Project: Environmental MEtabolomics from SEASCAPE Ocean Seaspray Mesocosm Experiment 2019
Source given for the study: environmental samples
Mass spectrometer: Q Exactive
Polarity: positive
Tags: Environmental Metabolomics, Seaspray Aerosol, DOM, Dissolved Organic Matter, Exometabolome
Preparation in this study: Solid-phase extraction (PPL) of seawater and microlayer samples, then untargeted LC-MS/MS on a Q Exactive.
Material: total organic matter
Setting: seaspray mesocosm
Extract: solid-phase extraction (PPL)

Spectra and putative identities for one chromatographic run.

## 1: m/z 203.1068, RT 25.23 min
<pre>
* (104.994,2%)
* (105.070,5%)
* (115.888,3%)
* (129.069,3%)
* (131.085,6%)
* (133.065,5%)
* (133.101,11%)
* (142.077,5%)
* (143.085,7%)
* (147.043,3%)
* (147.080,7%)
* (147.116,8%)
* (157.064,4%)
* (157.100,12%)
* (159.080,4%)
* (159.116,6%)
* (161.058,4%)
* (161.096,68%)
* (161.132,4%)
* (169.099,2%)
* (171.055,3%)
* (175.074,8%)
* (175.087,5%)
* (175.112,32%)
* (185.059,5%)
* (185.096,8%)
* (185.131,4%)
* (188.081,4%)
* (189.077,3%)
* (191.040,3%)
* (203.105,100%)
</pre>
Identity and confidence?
Composition C13H15O2+; not identified further.
Assigned peaks: 203.105 C13H15O2+ precursor | 185.096 C13H13O+ | 175.112 C12H15O+ | 175.074 C11H11O2+ | 161.096 C11H13O+ | 159.116 C12H15+ | 159.080 C11H11O+ | 157.100 C12H13+ | 157.064 C11H9O+ | 147.116 C11H15+ | 147.080 C10H11O+ | 143.085 C11H11+ | 133.101 C10H13+ | 133.065 C9H9O+ | 131.085 C10H11+ | 129.069 C10H9+ | 105.070 C8H9+

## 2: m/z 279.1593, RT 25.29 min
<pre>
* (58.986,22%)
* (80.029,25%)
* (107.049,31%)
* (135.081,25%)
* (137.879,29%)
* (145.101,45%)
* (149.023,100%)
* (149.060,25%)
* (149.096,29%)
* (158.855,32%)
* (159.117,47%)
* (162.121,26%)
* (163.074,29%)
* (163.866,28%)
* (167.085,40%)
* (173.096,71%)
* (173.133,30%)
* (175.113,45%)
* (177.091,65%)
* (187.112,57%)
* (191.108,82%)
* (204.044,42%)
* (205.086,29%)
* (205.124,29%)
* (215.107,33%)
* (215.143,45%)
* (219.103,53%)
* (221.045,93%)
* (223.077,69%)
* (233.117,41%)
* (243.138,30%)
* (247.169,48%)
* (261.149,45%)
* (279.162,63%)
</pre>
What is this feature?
Composition C16H23O4+; not identified further.
Assigned peaks: 279.162 C16H23O4+ precursor | 261.149 C16H21O3+ | 243.138 C16H19O2+ | 233.117 C14H17O3+ | 215.143 C15H19O+ | 215.107 C14H15O2+ | 205.086 C12H13O3+ | 187.112 C13H15O+ | 177.091 C11H13O2+ | 175.113 C12H15O+ | 173.133 C13H17+ | 173.096 C12H13O+ | 167.085 C13H11+ | 163.074 C10H11O2+ | 159.117 C12H15+ | 149.096 C10H13O+ | 149.060 C9H9O2+ | 149.023 C8H5O3+ | 145.101 C11H13+ | 135.081 C9H11O+ | 107.049 C7H7O+

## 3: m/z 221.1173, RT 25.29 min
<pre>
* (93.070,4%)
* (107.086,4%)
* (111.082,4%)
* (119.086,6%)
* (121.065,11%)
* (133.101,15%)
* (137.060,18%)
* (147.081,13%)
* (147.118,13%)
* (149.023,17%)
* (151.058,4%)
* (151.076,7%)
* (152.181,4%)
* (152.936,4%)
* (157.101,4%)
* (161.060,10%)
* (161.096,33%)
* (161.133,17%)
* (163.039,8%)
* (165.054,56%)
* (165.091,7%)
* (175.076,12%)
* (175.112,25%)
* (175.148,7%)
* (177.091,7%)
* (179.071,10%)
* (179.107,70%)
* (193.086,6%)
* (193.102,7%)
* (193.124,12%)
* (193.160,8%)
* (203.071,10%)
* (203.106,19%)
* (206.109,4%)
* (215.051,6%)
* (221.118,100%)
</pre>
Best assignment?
Composition C13H17O3+; not identified further.
Assigned peaks: 221.118 C13H17O3+ precursor | 203.106 C13H15O2+ | 193.086 C11H13O3+ | 179.107 C11H15O2+ | 179.071 C10H11O3+ | 177.091 C11H13O2+ | 175.112 C12H15O+ | 175.076 C11H11O2+ | 165.091 C10H13O2+ | 165.054 C9H9O3+ | 163.039 C9H7O3+ | 161.096 C11H13O+ | 161.060 C10H9O2+ | 157.101 C12H13+ | 151.076 C9H11O2+ | 149.023 C8H5O3+ | 147.118 C11H15+ | 147.081 C10H11O+ | 137.060 C8H9O2+ | 133.101 C10H13+ | 121.065 C8H9O+ | 119.086 C9H11+ | 107.086 C8H11+ | 93.070 C7H9+

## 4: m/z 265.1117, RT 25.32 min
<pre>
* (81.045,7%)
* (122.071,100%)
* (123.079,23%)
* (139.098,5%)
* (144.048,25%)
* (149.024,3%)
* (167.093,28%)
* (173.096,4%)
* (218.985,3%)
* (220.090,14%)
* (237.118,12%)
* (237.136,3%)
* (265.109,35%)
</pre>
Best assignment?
Composition C12H17N4OS+; not identified further. Class: Diazines.
Assigned peaks: 265.109 C12H17N4OS+ precursor | 220.090 C11H14N3S+ | 167.093 C7H11N4O+ | 144.048 C6H10NOS+ | 139.098 C6H11N4+ | 123.079 C6H9N3+• | 122.071 C6H8N3+ | 81.045 C4H5N2+

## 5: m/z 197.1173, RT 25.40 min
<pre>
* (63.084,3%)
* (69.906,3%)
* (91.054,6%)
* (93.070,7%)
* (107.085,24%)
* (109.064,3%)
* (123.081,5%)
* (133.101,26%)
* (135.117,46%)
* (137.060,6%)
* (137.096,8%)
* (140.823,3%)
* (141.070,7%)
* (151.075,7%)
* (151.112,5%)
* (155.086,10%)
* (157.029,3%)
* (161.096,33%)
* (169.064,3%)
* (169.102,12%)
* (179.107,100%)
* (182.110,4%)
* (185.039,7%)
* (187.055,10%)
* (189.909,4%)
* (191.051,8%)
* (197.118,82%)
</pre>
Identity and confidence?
C11H16O3, [M+H]+: Loliolide or an isomer (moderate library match). C1(=O)C=C2C(C)(C)CC(O)CC2(C)O1. (Organoheterocyclic compounds > Benzofurans).
Assigned peaks: 197.118 C11H17O3+ precursor | 179.107 C11H15O2+ | 161.096 C11H13O+ | 151.112 C10H15O+ | 151.075 C9H11O2+ | 137.096 C9H13O+ | 137.060 C8H9O2+ | 135.117 C10H15+ | 133.101 C10H13+ | 123.081 C8H11O+ | 109.064 C7H9O+ | 107.085 C8H11+ | 93.070 C7H9+ | 91.054 C7H7+

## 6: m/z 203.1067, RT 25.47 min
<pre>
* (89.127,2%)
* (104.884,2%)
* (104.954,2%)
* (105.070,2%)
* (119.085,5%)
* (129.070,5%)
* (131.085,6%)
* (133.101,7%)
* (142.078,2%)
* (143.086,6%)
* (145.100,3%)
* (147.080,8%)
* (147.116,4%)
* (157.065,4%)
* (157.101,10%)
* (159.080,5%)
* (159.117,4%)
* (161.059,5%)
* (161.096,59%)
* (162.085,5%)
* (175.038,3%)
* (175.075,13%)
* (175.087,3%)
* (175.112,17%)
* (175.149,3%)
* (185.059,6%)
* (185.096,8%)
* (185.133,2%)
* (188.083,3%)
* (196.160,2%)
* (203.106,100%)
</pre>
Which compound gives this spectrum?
Composition C13H15O2+; not identified further.
Assigned peaks: 203.106 C13H15O2+ precursor | 185.096 C13H13O+ | 175.112 C12H15O+ | 175.075 C11H11O2+ | 161.096 C11H13O+ | 161.059 C10H9O2+ | 159.117 C12H15+ | 159.080 C11H11O+ | 157.101 C12H13+ | 157.065 C11H9O+ | 147.116 C11H15+ | 147.080 C10H11O+ | 145.100 C11H13+ | 143.086 C11H11+ | 133.101 C10H13+ | 131.085 C10H11+ | 129.070 C10H9+ | 119.085 C9H11+ | 105.070 C8H9+

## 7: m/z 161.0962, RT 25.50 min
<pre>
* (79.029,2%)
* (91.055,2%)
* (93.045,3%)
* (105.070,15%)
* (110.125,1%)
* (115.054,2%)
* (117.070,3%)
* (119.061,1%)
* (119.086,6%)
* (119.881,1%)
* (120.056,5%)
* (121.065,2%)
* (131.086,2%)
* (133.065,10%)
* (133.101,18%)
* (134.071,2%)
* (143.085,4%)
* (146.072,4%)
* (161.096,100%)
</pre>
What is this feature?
Composition C11H13O+; not identified further.
Assigned peaks: 161.096 C11H13O+ precursor | 146.072 C10H10O+• | 143.085 C11H11+ | 133.101 C10H13+ | 133.065 C9H9O+ | 131.086 C10H11+ | 121.065 C8H9O+ | 119.086 C9H11+ | 117.070 C9H9+ | 115.054 C9H7+ | 105.070 C8H9+ | 91.055 C7H7+

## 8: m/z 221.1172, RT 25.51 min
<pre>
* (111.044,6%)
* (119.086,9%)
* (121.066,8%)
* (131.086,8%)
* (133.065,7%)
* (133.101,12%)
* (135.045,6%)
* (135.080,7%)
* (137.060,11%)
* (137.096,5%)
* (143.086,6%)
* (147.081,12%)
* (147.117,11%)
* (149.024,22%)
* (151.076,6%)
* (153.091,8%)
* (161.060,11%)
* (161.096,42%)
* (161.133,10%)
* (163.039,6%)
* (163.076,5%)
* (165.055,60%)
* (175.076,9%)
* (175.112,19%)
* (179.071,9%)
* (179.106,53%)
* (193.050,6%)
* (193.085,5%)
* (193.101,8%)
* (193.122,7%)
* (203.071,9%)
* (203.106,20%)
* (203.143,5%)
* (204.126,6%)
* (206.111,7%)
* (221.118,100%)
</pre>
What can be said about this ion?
Composition C13H17O3+; not identified further.
Assigned peaks: 221.118 C13H17O3+ precursor | 203.106 C13H15O2+ | 193.122 C12H17O2+ | 193.085 C11H13O3+ | 179.106 C11H15O2+ | 175.112 C12H15O+ | 175.076 C11H11O2+ | 165.055 C9H9O3+ | 163.076 C10H11O2+ | 163.039 C9H7O3+ | 161.096 C11H13O+ | 161.060 C10H9O2+ | 153.091 C9H13O2+ | 151.076 C9H11O2+ | 149.024 C8H5O3+ | 147.117 C11H15+ | 147.081 C10H11O+ | 143.086 C11H11+ | 137.096 C9H13O+ | 137.060 C8H9O2+ | 135.080 C9H11O+ | 135.045 C8H7O2+ | 133.101 C10H13+ | 133.065 C9H9O+ | 131.086 C10H11+ | 121.066 C8H9O+ | 119.086 C9H11+ | 111.044 C6H7O2+

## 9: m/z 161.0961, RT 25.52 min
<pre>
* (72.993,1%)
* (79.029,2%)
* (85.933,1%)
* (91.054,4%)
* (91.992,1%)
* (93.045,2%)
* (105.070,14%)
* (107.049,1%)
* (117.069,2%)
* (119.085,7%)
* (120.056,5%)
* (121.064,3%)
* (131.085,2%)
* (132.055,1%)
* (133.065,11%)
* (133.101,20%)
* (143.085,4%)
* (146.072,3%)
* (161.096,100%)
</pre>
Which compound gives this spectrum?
Composition C11H13O+; not identified further.
Assigned peaks: 161.096 C11H13O+ precursor | 146.072 C10H10O+• | 143.085 C11H11+ | 133.101 C10H13+ | 133.065 C9H9O+ | 131.085 C10H11+ | 121.064 C8H9O+ | 119.085 C9H11+ | 117.069 C9H9+ | 107.049 C7H7O+ | 105.070 C8H9+ | 91.054 C7H7+

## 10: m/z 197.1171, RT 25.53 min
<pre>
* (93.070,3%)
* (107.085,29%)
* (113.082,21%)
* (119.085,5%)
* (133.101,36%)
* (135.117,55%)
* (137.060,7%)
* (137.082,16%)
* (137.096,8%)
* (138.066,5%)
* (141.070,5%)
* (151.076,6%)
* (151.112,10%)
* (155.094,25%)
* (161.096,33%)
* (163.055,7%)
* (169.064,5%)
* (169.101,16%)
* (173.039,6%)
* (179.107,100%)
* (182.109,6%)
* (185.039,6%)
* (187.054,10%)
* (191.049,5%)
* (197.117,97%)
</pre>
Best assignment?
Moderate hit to Loliolide, C12=CC(=O)OC1(C)CC(O)CC2(C)C; C11H16O3 as [M+H]+. The formula is firmer than the structure. Belongs to Organoheterocyclic compounds / Benzofurans.
Assigned peaks: 197.117 C11H17O3+ precursor | 179.107 C11H15O2+ | 161.096 C11H13O+ | 151.112 C10H15O+ | 151.076 C9H11O2+ | 137.096 C9H13O+ | 137.060 C8H9O2+ | 135.117 C10H15+ | 133.101 C10H13+ | 119.085 C9H11+ | 107.085 C8H11+ | 93.070 C7H9+

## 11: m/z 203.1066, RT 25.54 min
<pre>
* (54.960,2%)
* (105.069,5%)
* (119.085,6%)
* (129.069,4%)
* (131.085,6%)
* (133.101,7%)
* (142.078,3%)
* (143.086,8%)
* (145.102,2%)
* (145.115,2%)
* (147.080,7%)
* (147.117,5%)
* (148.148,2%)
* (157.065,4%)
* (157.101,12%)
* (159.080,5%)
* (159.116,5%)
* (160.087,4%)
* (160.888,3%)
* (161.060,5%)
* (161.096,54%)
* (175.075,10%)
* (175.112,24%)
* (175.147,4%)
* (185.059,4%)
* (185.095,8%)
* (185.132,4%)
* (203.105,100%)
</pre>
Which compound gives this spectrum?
Composition C13H15O2+; not identified further.
Assigned peaks: 203.105 C13H15O2+ precursor | 185.095 C13H13O+ | 175.112 C12H15O+ | 175.075 C11H11O2+ | 161.096 C11H13O+ | 161.060 C10H9O2+ | 159.116 C12H15+ | 159.080 C11H11O+ | 157.101 C12H13+ | 157.065 C11H9O+ | 147.117 C11H15+ | 147.080 C10H11O+ | 145.102 C11H13+ | 143.086 C11H11+ | 133.101 C10H13+ | 131.085 C10H11+ | 129.069 C10H9+ | 119.085 C9H11+ | 105.069 C8H9+

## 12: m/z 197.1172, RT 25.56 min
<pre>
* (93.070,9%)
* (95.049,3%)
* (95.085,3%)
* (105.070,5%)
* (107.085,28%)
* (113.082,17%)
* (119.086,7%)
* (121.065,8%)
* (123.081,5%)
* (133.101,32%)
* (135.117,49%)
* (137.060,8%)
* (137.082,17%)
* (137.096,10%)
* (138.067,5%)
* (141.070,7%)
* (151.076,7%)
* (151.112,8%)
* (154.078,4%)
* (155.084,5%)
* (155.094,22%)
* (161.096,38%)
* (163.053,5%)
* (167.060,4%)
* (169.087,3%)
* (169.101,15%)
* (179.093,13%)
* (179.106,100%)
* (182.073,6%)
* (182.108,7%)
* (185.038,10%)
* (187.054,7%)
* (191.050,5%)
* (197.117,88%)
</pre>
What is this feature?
[M+H]+ of C11H16O3. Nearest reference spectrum Loliolide, CC1(C)CC(O)CC2(C)OC(=O)C=C12; the fit is partial, so an isomer is as likely. Belongs to Benzofurans.
Assigned peaks: 197.117 C11H17O3+ precursor | 179.106 C11H15O2+ | 161.096 C11H13O+ | 151.112 C10H15O+ | 151.076 C9H11O2+ | 137.096 C9H13O+ | 137.060 C8H9O2+ | 135.117 C10H15+ | 133.101 C10H13+ | 123.081 C8H11O+ | 121.065 C8H9O+ | 119.086 C9H11+ | 107.085 C8H11+ | 105.070 C8H9+ | 95.085 C7H11+ | 95.049 C6H7O+ | 93.070 C7H9+

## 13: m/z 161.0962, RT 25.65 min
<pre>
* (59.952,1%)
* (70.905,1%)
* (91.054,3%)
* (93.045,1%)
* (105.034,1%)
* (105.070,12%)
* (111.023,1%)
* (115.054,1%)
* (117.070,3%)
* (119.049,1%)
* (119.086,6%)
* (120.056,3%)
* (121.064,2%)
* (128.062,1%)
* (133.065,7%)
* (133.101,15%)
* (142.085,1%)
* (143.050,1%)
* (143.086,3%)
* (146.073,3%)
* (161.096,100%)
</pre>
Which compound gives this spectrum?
Composition C11H13O+; not identified further. May be an in-source fragment.
Assigned peaks: 161.096 C11H13O+ precursor | 146.073 C10H10O+• | 143.086 C11H11+ | 133.101 C10H13+ | 133.065 C9H9O+ | 121.064 C8H9O+ | 119.086 C9H11+ | 119.049 C8H7O+ | 117.070 C9H9+ | 115.054 C9H7+ | 105.070 C8H9+ | 105.034 C7H5O+ | 91.054 C7H7+

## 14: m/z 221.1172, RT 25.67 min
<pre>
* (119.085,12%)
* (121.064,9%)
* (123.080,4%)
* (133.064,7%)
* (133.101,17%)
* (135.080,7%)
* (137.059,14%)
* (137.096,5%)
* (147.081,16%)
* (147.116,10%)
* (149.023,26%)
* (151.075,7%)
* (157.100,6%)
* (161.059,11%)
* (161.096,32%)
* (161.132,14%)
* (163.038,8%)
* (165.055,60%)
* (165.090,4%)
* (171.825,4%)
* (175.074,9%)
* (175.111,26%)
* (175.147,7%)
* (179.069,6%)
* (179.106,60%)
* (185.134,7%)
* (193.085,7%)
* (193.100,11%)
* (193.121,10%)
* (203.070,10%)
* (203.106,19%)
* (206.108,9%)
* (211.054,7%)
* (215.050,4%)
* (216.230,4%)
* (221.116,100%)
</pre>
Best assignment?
Composition C13H17O3+; not identified further.
Assigned peaks: 221.116 C13H17O3+ precursor | 203.106 C13H15O2+ | 193.085 C11H13O3+ | 179.106 C11H15O2+ | 179.069 C10H11O3+ | 175.111 C12H15O+ | 175.074 C11H11O2+ | 165.090 C10H13O2+ | 165.055 C9H9O3+ | 163.038 C9H7O3+ | 161.096 C11H13O+ | 161.059 C10H9O2+ | 151.075 C9H11O2+ | 149.023 C8H5O3+ | 147.116 C11H15+ | 147.081 C10H11O+ | 137.096 C9H13O+ | 137.059 C8H9O2+ | 135.080 C9H11O+ | 133.101 C10H13+ | 133.064 C9H9O+ | 123.080 C8H11O+ | 121.064 C8H9O+ | 119.085 C9H11+

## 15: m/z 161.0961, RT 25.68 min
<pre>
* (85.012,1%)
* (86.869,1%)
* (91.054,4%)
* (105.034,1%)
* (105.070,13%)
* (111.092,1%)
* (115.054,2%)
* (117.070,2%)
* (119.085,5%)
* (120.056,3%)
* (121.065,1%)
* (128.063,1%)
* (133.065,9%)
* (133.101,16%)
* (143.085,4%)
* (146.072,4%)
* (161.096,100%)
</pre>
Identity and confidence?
Composition C11H13O+; not identified further. May be an in-source fragment.
Assigned peaks: 161.096 C11H13O+ precursor | 146.072 C10H10O+• | 143.085 C11H11+ | 133.101 C10H13+ | 133.065 C9H9O+ | 121.065 C8H9O+ | 119.085 C9H11+ | 117.070 C9H9+ | 115.054 C9H7+ | 105.070 C8H9+ | 105.034 C7H5O+ | 91.054 C7H7+

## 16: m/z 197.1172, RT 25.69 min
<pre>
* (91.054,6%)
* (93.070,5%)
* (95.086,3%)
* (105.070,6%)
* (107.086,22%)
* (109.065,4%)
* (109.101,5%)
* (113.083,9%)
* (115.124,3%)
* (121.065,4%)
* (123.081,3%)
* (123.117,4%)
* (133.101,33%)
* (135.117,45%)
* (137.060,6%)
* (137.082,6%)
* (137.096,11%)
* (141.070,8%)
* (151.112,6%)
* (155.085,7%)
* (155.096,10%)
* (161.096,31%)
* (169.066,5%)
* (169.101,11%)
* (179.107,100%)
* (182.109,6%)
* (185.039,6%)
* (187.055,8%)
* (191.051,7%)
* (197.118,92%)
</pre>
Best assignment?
Tentative: Loliolide (C11H16O3, [M+H]+), CC1(C)CC(O)CC2(C)OC(=O)C=C12, or a close isomer. Class: Organoheterocyclic compounds > Benzofurans.
Assigned peaks: 197.118 C11H17O3+ precursor | 179.107 C11H15O2+ | 161.096 C11H13O+ | 151.112 C10H15O+ | 137.096 C9H13O+ | 137.060 C8H9O2+ | 135.117 C10H15+ | 133.101 C10H13+ | 123.117 C9H15+ | 123.081 C8H11O+ | 121.065 C8H9O+ | 109.101 C8H13+ | 109.065 C7H9O+ | 107.086 C8H11+ | 105.070 C8H9+ | 95.086 C7H11+ | 93.070 C7H9+ | 91.054 C7H7+

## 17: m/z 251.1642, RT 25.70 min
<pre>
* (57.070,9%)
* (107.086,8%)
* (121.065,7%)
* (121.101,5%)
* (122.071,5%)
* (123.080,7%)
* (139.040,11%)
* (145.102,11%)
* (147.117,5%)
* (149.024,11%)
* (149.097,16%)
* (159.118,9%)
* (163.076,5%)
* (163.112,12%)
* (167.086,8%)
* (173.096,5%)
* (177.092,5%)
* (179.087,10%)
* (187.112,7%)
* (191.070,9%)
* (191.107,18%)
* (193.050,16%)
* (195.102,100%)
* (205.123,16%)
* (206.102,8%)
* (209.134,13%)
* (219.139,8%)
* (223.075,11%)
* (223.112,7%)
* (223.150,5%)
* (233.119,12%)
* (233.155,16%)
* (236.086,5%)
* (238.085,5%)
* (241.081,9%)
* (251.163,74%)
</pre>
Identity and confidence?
Ion C15H23O3+, likely [M+H]+ of C15H22O3; structure open.
Assigned peaks: 251.163 C15H23O3+ precursor | 205.123 C13H17O2+ | 195.102 C11H15O3+ | 191.107 C12H15O2+ | 187.112 C13H15O+ | 177.092 C11H13O2+ | 173.096 C12H13O+ | 167.086 C13H11+ | 163.112 C11H15O+ | 163.076 C10H11O2+ | 159.118 C12H15+ | 149.097 C10H13O+ | 147.117 C11H15+ | 145.102 C11H13+ | 139.040 C7H7O3+ | 123.080 C8H11O+ | 121.101 C9H13+ | 121.065 C8H9O+ | 107.086 C8H11+ | 57.070 C4H9+

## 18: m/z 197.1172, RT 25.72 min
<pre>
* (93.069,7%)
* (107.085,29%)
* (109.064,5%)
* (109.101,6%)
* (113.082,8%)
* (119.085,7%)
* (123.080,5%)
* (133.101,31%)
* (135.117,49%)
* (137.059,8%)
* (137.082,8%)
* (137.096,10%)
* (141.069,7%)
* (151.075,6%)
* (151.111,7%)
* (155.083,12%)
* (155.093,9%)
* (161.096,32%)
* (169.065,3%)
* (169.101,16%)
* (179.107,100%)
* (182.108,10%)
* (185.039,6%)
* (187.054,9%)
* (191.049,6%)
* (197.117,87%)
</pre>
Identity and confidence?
C11H16O3, [M+H]+: Loliolide or an isomer (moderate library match). CC1(C)CC(O)CC2(C)OC(=O)C=C12. (Organoheterocyclic compounds > Benzofurans).
Assigned peaks: 197.117 C11H17O3+ precursor | 179.107 C11H15O2+ | 161.096 C11H13O+ | 151.111 C10H15O+ | 151.075 C9H11O2+ | 137.096 C9H13O+ | 137.059 C8H9O2+ | 135.117 C10H15+ | 133.101 C10H13+ | 123.080 C8H11O+ | 119.085 C9H11+ | 109.101 C8H13+ | 109.064 C7H9O+ | 107.085 C8H11+ | 93.069 C7H9+
